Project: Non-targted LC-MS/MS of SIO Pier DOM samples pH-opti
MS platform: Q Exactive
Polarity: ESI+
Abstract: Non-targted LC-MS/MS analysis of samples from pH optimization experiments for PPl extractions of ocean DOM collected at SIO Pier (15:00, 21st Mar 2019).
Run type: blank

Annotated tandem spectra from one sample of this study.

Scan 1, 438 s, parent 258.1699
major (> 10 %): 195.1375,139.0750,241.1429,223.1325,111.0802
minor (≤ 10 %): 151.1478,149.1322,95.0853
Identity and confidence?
Ion formula C13H24NO4+; adduct and structure open.
Assigned peaks: 241.1429 C13H21O4+ (loss of NH3); 223.1325 C13H19O3+ (loss of H2O + NH3); 195.1375 C12H19O2+ (loss of CH5NO2); 151.1478 C11H19+; 139.0750 C8H11O2+; 111.0802 C7H11O+

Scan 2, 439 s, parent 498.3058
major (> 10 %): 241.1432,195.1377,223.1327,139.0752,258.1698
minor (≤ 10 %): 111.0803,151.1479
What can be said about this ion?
Ion formula probably C26H44NO8+.
Assigned peaks: 258.1698 C13H24NO4+; 241.1432 C13H21O4+; 223.1327 C13H19O3+; 195.1377 C12H19O2+; 139.0752 C8H11O2+; 111.0803 C7H11O+

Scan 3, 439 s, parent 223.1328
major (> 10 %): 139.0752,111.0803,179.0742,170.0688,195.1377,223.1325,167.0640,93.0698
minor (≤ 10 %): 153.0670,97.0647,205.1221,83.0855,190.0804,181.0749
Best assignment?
Ion formula C13H19O3+; adduct and structure open.
Assigned peaks: 223.1325 precursor; 205.1221 C13H17O2+ (loss of H2O); 195.1377 C12H19O2+ (loss of CO); 139.0752 C8H11O2+ (loss of C5H8O); 111.0803 C7H11O+; 97.0647 C6H9O+; 93.0698 C7H9+; 83.0855 C6H11+

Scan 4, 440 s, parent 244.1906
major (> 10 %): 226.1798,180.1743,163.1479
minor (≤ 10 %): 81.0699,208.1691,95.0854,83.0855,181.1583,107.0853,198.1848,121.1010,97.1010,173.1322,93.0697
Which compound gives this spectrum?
C13H26NO3+; most likely C13H25NO3 as [M+H]+. No structure assigned.
Assigned peaks: 226.1798 C13H24NO2+ (loss of H2O); 208.1691 C13H22NO+ (loss of 2 H2O); 198.1848 C12H24NO+ (loss of CH2O2); 181.1583 C12H21O+ (loss of CH5NO2); 180.1743 C12H22N+ (loss of CH2O2 + H2O); 173.1322 C13H17+ (loss of H9NO3); 163.1479 C12H19+ (loss of CH7NO3); 121.1010 C9H13+; 107.0853 C8H11+; 97.1010 C7H13+; 95.0854 C7H11+; 83.0855 C6H11+; 81.0699 C6H9+
Chance of each structure for C13H25NO3 [M+H]+: 13-amino-13-oxotridecanoic acid, NC(=O)CCCCCCCCCCCC(=O)O (in silico): 21%; other: 79%

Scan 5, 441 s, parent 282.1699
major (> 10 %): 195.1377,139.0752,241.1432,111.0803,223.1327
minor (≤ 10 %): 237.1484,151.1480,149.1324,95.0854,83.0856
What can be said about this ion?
Ion formula C15H24NO4+; adduct and structure open.
Assigned peaks: 241.1432 C13H21O4+ (loss of C2H3N); 237.1484 C14H21O3+ (loss of CH3NO); 223.1327 C13H19O3+ (loss of C2H5NO); 195.1377 C12H19O2+ (loss of C3H5NO2); 151.1480 C11H19+; 139.0752 C8H11O2+; 111.0803 C7H11O+

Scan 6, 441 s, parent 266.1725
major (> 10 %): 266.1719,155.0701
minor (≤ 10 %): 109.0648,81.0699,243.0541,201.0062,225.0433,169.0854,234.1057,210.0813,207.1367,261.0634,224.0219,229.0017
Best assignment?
C13H25NNaO3+; most likely C13H25NO3 as [M+Na]+. No structure assigned. Class: Fatty Acyls. Another ion of the same compound would help confirm this.
Assigned peaks: 266.1719 precursor; 169.0854 C9H13O3+ (loss of C4H12NNa); 155.0701 C8H11O3+; 109.0648 C7H9O+; 81.0699 C6H9+

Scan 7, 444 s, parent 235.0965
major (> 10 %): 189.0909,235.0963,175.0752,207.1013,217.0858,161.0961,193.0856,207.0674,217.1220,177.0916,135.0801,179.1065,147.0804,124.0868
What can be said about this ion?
Ion formula C13H15O4+; adduct and structure open.
Assigned peaks: 235.0963 precursor; 217.0858 C13H13O3+ (loss of H2O); 207.1013 C12H15O3+ (loss of CO); 193.0856 C11H13O3+ (loss of C2H2O); 189.0909 C12H13O2+ (loss of CH2O2); 179.1065 C11H15O2+ (loss of C2O2); 177.0916 C11H13O2+ (loss of C2H2O2); 175.0752 C11H11O2+ (loss of C2H4O2); 161.0961 C11H13O+ (loss of C2H2O3); 147.0804 C10H11O+ (loss of C3H4O3); 135.0801 C9H11O+

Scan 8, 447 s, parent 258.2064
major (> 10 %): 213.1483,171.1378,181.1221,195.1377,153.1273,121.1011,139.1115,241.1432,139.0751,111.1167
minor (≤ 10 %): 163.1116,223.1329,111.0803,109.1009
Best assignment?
Ion formula C14H28NO3+; adduct and structure open.
Assigned peaks: 213.1483 C12H21O3+ (loss of C2H7N); 195.1377 C12H19O2+ (loss of C2H9NO); 181.1221 C11H17O2+ (loss of C3H11NO); 171.1378 C10H19O2+ (loss of C4H9NO); 163.1116 C11H15O+ (loss of C3H13NO2); 153.1273 C10H17O+; 139.1115 C9H15O+; 139.0751 C8H11O2+; 121.1011 C9H13+; 111.1167 C8H15+; 111.0803 C7H11O+

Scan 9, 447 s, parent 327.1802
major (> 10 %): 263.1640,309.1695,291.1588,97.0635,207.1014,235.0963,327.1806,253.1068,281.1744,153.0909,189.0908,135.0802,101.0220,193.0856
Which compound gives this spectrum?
Ion formula C17H27O6+; adduct and structure open.
Assigned peaks: 327.1806 precursor; 309.1695 C17H25O5+ (loss of H2O); 291.1588 C17H23O4+ (loss of 2 H2O); 281.1744 C16H25O4+ (loss of CH2O2); 263.1640 C16H23O3+ (loss of CH2O2 + H2O); 253.1068 C13H17O5+ (loss of C4H10O); 207.1014 C12H15O3+; 193.0856 C11H13O3+; 153.0909 C9H13O2+; 135.0802 C9H11O+

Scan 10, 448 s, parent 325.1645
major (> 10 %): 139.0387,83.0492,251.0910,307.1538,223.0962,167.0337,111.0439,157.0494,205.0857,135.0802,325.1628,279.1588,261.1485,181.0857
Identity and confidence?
Ion formula probably C17H25O6+.
Assigned peaks: 325.1628 precursor; 307.1538 C17H23O5+ (loss of H2O); 279.1588 C16H23O4+ (loss of CH2O2); 261.1485 C16H21O3+ (loss of CH2O2 + H2O); 251.0910 C13H15O5+ (loss of C4H10O); 223.0962 C12H15O4+; 205.0857 C12H13O3+; 181.0857 C10H13O3+; 167.0337 C8H7O4+; 157.0494 C7H9O4+; 139.0387 C7H7O3+; 135.0802 C9H11O+; 111.0439 C6H7O2+; 83.0492 C5H7O+

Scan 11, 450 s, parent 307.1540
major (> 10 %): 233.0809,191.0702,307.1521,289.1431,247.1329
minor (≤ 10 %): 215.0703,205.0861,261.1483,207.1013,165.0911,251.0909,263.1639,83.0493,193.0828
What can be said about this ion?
Ion formula C17H23O5+; adduct and structure open.
Assigned peaks: 307.1521 precursor; 289.1431 C17H21O4+ (loss of H2O); 263.1639 C16H23O3+ (loss of CO2); 261.1483 C16H21O3+ (loss of CH2O2); 251.0909 C13H15O5+ (loss of C4H8); 247.1329 C15H19O3+ (loss of C2H4O2); 233.0809 C13H13O4+ (loss of C4H10O); 207.1013 C12H15O3+; 205.0861 C12H13O3+; 191.0702 C11H11O3+; 165.0911 C10H13O2+; 83.0493 C5H7O+

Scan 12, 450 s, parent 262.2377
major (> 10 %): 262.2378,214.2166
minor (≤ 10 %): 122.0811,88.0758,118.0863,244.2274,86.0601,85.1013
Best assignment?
C14H32NO3+; most likely C14H31NO3 as [M+H]+. No structure assigned.
Assigned peaks: 262.2378 precursor; 244.2274 C14H30NO2+ (loss of H2O); 214.2166 C13H28NO+ (loss of CH4O2); 122.0811 C4H12NO3+; 118.0863 C5H12NO2+; 88.0758 C4H10NO+
Chance of each structure for C14H31NO3 [M+H]+: N,N-bis(2-hydroxyethyl)decan-1-amine oxide, CCCCCCCCCC[N+]([O-])(CCO)CCO: 35%; other: 65%

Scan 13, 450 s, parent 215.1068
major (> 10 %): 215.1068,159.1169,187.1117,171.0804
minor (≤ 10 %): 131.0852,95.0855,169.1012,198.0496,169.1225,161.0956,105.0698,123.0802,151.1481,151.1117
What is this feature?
Ion formula C14H15O2+; adduct and structure open.
Assigned peaks: 215.1068 precursor; 187.1117 C13H15O+ (loss of CO); 171.0804 C12H11O+ (loss of C2H4O); 169.1012 C13H13+ (loss of CH2O2); 159.1169 C12H15+ (loss of C2O2); 131.0852 C10H11+ (loss of C4H4O2); 95.0855 C7H11+

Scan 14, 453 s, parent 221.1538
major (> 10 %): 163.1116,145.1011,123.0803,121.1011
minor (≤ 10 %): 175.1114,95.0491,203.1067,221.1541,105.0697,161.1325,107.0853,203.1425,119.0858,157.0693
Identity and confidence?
Ion formula C14H21O2+; adduct and structure open.
Assigned peaks: 221.1541 precursor; 203.1425 C14H19O+ (loss of H2O); 175.1114 C12H15O+ (loss of C2H6O); 163.1116 C11H15O+ (loss of C3H6O); 161.1325 C12H17+ (loss of C2H4O2); 145.1011 C11H13+ (loss of C3H8O2); 121.1011 C9H13+; 107.0853 C8H11+; 105.0697 C8H9+; 95.0491 C6H7O+

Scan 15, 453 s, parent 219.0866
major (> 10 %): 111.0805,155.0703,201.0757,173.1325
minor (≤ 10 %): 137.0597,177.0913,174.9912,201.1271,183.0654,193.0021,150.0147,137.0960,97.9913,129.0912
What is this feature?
Ion formula probably C9H15O6+.
Assigned peaks: 201.0757 C9H13O5+ (loss of H2O); 183.0654 C9H11O4+ (loss of 2 H2O); 155.0703 C8H11O3+ (loss of CH2O2 + H2O); 137.0597 C8H9O2+ (loss of CH6O4); 111.0805 C7H11O+

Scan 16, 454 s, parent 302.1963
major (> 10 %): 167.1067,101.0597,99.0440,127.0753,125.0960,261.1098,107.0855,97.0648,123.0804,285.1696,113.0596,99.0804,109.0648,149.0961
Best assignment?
Ion formula C15H28NO5+; adduct and structure open.
Assigned peaks: 285.1696 C15H25O5+ (loss of NH3); 167.1067 C10H15O2+; 149.0961 C10H13O+; 127.0753 C7H11O2+; 125.0960 C8H13O+; 113.0596 C6H9O2+; 109.0648 C7H9O+; 107.0855 C8H11+; 101.0597 C5H9O2+; 99.0804 C6H11O+; 99.0440 C5H7O2+; 97.0648 C6H9O+

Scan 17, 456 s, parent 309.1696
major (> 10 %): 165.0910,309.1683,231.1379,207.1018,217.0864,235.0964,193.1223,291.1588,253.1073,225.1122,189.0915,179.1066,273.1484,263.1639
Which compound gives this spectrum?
Ion formula C17H25O5+; adduct and structure open.
Assigned peaks: 309.1683 precursor; 291.1588 C17H23O4+ (loss of H2O); 273.1484 C17H21O3+ (loss of 2 H2O); 263.1639 C16H23O3+ (loss of CH2O2); 253.1073 C13H17O5+ (loss of C4H8); 235.0964 C13H15O4+ (loss of C4H10O); 231.1379 C15H19O2+ (loss of C2H6O3); 225.1122 C12H17O4+ (loss of C5H8O); 207.1018 C12H15O3+; 193.1223 C12H17O2+; 189.0915 C12H13O2+; 179.1066 C11H15O2+; 165.0910 C10H13O2+

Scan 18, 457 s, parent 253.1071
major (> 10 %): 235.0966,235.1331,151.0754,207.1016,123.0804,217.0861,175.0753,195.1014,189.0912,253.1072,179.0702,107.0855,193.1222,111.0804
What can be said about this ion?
Ion formula C13H17O5+; adduct and structure open. May be an in-source fragment of 17.
Assigned peaks: 253.1072 precursor; 235.0966 C13H15O4+ (loss of H2O); 217.0861 C13H13O3+ (loss of 2 H2O); 207.1016 C12H15O3+ (loss of CH2O2); 195.1014 C11H15O3+ (loss of C2H2O2); 189.0912 C12H13O2+ (loss of CH2O2 + H2O); 179.0702 C10H11O3+ (loss of C3H6O2); 175.0753 C11H11O2+ (loss of C2H6O3); 151.0754 C9H11O2+; 111.0804 C7H11O+; 107.0855 C8H11+

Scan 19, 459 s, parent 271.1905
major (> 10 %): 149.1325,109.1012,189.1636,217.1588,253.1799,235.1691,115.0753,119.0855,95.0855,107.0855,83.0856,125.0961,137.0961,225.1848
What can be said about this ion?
Ion formula C15H27O4+; adduct and structure open.
Assigned peaks: 253.1799 C15H25O3+ (loss of H2O); 235.1691 C15H23O2+ (loss of 2 H2O); 225.1848 C14H25O2+ (loss of CH2O2); 217.1588 C15H21O+ (loss of 3 H2O); 189.1636 C14H21+ (loss of CH6O4); 149.1325 C11H17+; 137.0961 C9H13O+; 125.0961 C8H13O+; 119.0855 C9H11+; 115.0753 C6H11O2+; 109.1012 C8H13+; 107.0855 C8H11+; 95.0855 C7H11+; 83.0856 C6H11+

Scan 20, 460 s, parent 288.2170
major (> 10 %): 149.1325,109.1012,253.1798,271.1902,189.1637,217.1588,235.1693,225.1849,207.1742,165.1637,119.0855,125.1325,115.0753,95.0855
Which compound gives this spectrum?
C15H30NO4+; most likely C15H26O4 as [M+NH4]+. No structure assigned.
Assigned peaks: 271.1902 C15H27O4+ (loss of NH3); 253.1798 C15H25O3+ (loss of H2O + NH3); 235.1693 C15H23O2+ (loss of 2 H2O + NH3); 225.1849 C14H25O2+ (loss of CH5NO2); 217.1588 C15H21O+ (loss of H9NO3); 207.1742 C14H23O+ (loss of CH7NO3); 189.1637 C14H21+ (loss of CH9NO4); 165.1637 C12H21+; 149.1325 C11H17+; 125.1325 C9H17+; 119.0855 C9H11+; 115.0753 C6H11O2+; 109.1012 C8H13+; 95.0855 C7H11+
